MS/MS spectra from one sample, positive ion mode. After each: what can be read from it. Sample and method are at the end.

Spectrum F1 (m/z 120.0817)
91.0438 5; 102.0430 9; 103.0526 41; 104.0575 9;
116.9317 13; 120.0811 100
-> Composition C8H10N+; not identified further. Estimated probability 0.91. Elutes at 12.0 min.
Fragment ions: 103.0526: C8H7+ (NH3 lost); 120.0811: C8H10N+ precursor

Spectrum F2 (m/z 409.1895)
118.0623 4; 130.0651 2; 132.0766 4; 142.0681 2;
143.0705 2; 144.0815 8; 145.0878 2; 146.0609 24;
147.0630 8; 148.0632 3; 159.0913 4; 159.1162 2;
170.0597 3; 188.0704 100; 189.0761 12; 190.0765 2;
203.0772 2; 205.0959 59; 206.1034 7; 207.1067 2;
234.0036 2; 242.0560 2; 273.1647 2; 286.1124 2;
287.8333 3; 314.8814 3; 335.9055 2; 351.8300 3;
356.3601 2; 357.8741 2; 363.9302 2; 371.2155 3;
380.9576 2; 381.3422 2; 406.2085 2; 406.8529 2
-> Composition C22H25N4O4+; not identified further. Likely class: Indoles and derivatives. Estimated probability 0.99. Elutes at 14.2 min.
Fragment ions: 132.0766: C4H10N3O2+; 144.0815: C10H10N+; 146.0609: C9H8NO+; 188.0704: C11H10NO2+; 205.0959: C11H13N2O2+

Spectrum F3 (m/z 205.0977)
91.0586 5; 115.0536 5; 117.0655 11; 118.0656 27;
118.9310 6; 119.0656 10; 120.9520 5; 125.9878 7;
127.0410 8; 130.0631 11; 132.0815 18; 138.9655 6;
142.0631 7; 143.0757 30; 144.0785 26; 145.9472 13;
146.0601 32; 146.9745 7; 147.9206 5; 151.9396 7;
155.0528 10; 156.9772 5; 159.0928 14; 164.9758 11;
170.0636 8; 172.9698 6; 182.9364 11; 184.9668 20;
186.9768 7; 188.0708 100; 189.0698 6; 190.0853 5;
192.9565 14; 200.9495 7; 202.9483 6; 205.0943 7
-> Composition C11H13N2O2+; not identified further. Estimated probability 1.00. Elutes at 14.4 min.
Fragment ions: 115.0536: C9H7+ (C2H6N2O2 lost); 117.0655: C4H9N2O2+ (C7H4 lost); 118.0656: C8H8N+ (C3H5NO2 lost); 132.0815: C9H10N+ (C2H3NO2 lost); 146.0601: C9H8NO+ (C2H5NO lost); 159.0928: C10H11N2+ (CH2O2 lost); 188.0708: C11H10NO2+ (NH3 lost)
Ranked candidates for C11H12N2O2 [M+H]+: Tryptophan, NC(Cc1c[nH]c2ccccc12)C(=O)O 29%; 2-amino-3-(1H-indol-4-yl)propanoic acid, NC(Cc1cccc2[nH]ccc12)C(=O)O 3%; not listed 68%

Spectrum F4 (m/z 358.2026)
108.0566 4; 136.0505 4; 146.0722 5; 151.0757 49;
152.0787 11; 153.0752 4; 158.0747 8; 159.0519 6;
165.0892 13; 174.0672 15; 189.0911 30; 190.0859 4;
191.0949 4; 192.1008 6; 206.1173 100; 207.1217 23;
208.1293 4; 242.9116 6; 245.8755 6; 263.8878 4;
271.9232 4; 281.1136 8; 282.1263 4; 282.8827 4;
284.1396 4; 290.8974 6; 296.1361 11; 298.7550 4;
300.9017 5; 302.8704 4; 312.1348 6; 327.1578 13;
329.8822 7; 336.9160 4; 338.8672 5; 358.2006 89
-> Composition C21H28NO4+; not identified further. Estimated probability 1.00. Elutes at 18.8 min.
Fragment ions: 151.0757: C9H11O2+; 189.0911: C12H13O2+ (C9H15NO2 lost); 190.0859: C11H12NO2+ (C10H16O2 lost); 192.1008: C11H14NO2+ (C10H14O2 lost); 206.1173: C12H16NO2+ (C9H12O2 lost); 327.1578: C20H23O4+ (CH5N lost); 358.2006: C21H28NO4+ precursor

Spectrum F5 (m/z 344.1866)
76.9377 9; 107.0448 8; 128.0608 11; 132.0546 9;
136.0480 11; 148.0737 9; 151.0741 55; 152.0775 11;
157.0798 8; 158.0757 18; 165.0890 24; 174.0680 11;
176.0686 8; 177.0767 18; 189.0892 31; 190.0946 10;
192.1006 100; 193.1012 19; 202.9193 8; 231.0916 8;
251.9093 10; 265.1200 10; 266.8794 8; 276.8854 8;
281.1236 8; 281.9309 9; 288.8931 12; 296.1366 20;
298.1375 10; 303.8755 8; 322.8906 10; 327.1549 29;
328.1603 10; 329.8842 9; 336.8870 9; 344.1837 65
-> Composition C20H26NO4+; not identified further. Estimated probability 0.98. Elutes at 19.0 min.
Fragment ions: 151.0741: C9H11O2+ (C11H15NO2 lost); 189.0892: C12H13O2+ (C8H13NO2 lost); 192.1006: C11H14NO2+ (C9H12O2 lost); 265.1200: C18H17O2+ (C2H9NO2 lost); 344.1837: C20H26NO4+ precursor

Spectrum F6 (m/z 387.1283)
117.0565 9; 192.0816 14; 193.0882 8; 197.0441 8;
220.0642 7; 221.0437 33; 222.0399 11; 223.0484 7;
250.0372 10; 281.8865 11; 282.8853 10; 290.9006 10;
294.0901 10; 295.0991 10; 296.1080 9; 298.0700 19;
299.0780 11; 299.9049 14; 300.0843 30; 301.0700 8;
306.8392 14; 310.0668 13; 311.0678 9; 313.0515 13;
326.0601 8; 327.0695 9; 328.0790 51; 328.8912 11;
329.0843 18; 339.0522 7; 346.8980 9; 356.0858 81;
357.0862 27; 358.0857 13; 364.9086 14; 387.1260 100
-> [M+H]+ of C22H18N4OS: Axitinib, CNC(=O)c1ccccc1Sc1ccc2c(C=Cc3ccccn3)[nH]nc2c1, or an isomer much like it. Likely class: Thioethers. Estimated probability 0.95. Elutes at 21.7 min.
Fragment ions: 192.0816: C14H10N+ (C8H9N3OS lost); 222.0399: C14H8NS+ (C8H11N3O lost); 294.0901: C21H12NO+ (CH7N3S lost); 298.0700: C20H12NS+ (C2H7N3O lost); 300.0843: C20H14NS+ (C2H5N3O lost); 301.0700: C20H13OS+ (C2H6N4 lost); 310.0668: C21H12NS+ (CH7N3O lost); 311.0678: C20H11N2S+ (C2H8N2O lost); 326.0601: C21H12NOS+ (CH7N3 lost); 327.0695: C19H11N4S+ (C3H8O lost); 328.0790: C21H14NOS+ (CH5N3 lost); 356.0858: C21H14N3OS+ (CH5N lost); 387.1260: C22H19N4OS+ precursor
Ranked candidates for C22H18N4OS [M+H]+: Axitinib, CNC(=O)c1ccccc1Sc1ccc2c(C=Cc3ccccn3)[nH]nc2c1 48%; not listed 52%

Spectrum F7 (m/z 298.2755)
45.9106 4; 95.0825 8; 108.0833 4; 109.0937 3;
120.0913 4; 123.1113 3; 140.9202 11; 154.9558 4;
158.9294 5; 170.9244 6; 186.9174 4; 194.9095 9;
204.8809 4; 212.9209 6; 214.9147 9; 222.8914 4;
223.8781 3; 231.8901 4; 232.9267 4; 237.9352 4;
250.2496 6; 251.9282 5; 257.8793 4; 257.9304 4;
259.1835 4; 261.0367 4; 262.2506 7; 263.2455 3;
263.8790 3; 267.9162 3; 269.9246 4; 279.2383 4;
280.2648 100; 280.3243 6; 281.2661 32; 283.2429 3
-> Composition C18H36NO2+; not identified further. Estimated probability 0.94. Elutes at 31.3 min.
Fragment ions: 262.2506: C18H32N+ (2 H2O lost); 280.2648: C18H34NO+ (H2O lost)
Ranked candidates for C18H35NO2 [M+H]+: Cassine, CC(=O)CCCCCCCCCCC1CCC(O)C(C)N1 19%; not listed 81%

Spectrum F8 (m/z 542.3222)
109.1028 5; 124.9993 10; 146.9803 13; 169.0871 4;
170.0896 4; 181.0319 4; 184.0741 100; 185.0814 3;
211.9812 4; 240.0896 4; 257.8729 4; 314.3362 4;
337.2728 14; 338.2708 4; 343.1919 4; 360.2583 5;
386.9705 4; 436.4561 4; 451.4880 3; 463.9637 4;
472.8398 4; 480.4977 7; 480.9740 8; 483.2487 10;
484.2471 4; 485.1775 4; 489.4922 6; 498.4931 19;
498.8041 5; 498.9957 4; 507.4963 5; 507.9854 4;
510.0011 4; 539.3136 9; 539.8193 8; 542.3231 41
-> Composition C26H50NNaO7P+; not identified further. Likely class: Glycerophospholipids. Another ion of the same compound would help confirm this. Estimated probability 0.97. Elutes at 38.9 min.
Fragment ions: 109.1028: C8H13+; 483.2487: C23H41NaO7P+ (C3H9N lost); 484.2471: C22H40NNaO7P+ (C4H10 lost); 542.3231: C26H50NNaO7P+ precursor

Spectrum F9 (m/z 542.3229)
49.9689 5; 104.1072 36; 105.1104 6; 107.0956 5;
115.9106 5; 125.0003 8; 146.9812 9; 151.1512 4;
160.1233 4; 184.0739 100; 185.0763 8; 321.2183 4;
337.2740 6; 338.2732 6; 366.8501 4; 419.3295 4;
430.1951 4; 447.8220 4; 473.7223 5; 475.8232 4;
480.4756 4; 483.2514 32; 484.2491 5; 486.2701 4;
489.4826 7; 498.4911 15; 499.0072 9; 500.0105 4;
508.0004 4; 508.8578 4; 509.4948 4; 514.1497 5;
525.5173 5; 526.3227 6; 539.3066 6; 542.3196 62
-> Composition C26H50NNaO7P+; not identified further. Estimated probability 0.97. Elutes at 39.5 min.
Fragment ions: 104.1072: C5H14NO+; 146.9812: C2H5NaO4P+; 419.3295: C23H48O4P+ (C3H2NNaO3 lost); 430.1951: C18H34NNaO7P+ (C8H16 lost); 483.2514: C23H41NaO7P+ (C3H9N lost); 484.2491: C22H40NNaO7P+ (C4H10 lost); 542.3196: C26H50NNaO7P+ precursor

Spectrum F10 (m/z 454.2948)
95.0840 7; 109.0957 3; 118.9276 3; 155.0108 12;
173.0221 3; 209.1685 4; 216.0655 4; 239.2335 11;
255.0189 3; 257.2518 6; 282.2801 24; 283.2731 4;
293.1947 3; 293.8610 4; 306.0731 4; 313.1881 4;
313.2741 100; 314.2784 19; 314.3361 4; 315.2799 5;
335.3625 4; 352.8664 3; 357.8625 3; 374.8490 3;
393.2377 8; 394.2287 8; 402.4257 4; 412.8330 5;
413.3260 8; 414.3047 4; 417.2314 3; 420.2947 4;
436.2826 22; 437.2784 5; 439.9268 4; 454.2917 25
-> C21H45NO7P+; most likely C21H44NO7P as [M+H]+. No structure assigned. Estimated probability 0.93. Elutes at 40.9 min.
Fragment ions: 95.0840: C7H11+; 155.0108: C3H8O5P+; 282.2801: C18H36NO+ (C3H9O6P lost); 313.2741: C19H37O3+ (C2H8NO4P lost); 393.2377: C19H38O6P+ (C2H7NO lost); 436.2826: C21H43NO6P+ (H2O lost); 454.2917: C21H45NO7P+ precursor

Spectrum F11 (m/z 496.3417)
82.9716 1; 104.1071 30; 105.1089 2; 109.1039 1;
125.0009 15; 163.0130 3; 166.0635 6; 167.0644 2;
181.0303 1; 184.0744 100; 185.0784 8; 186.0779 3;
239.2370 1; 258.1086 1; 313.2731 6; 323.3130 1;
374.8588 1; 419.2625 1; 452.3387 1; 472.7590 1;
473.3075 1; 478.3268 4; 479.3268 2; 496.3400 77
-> Composition C24H51NO7P+; not identified further. Likely class: Glycerophospholipids. Estimated probability 0.99. Elutes at 41.1 min.
Fragment ions: 104.1071: C5H14NO+; 125.0009: C2H6O4P+; 313.2731: C19H37O3+ (C5H14NO4P lost); 478.3268: C24H49NO6P+ (H2O lost); 496.3400: C24H51NO7P+ precursor

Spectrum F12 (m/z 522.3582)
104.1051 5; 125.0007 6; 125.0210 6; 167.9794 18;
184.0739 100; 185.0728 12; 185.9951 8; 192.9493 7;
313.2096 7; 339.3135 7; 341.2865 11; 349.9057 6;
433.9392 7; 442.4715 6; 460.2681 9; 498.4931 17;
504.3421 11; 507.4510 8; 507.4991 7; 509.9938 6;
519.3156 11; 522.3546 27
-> Composition C26H53NO7P+; not identified further. Estimated probability 0.93. Elutes at 41.4 min.
Fragment ions: 125.0007: C2H6O4P+; 185.9951: C6H5NO4P+; 341.2865: C24H37O+ (C2H16NO6P lost); 504.3421: C26H51NO6P+ (H2O lost); 522.3546: C26H53NO7P+ precursor

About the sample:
Organism or sample type: Homo sapiens
Instrument: maXis
Study design: Metabolomics of human cystic fibrosis lung tissue samples analysed by mass spectrometry.
This injection: material: lung tissue; clinical group: cystic fibrosis; method: maXis instrument
Title: CysticFibrosis LungTissue
Repository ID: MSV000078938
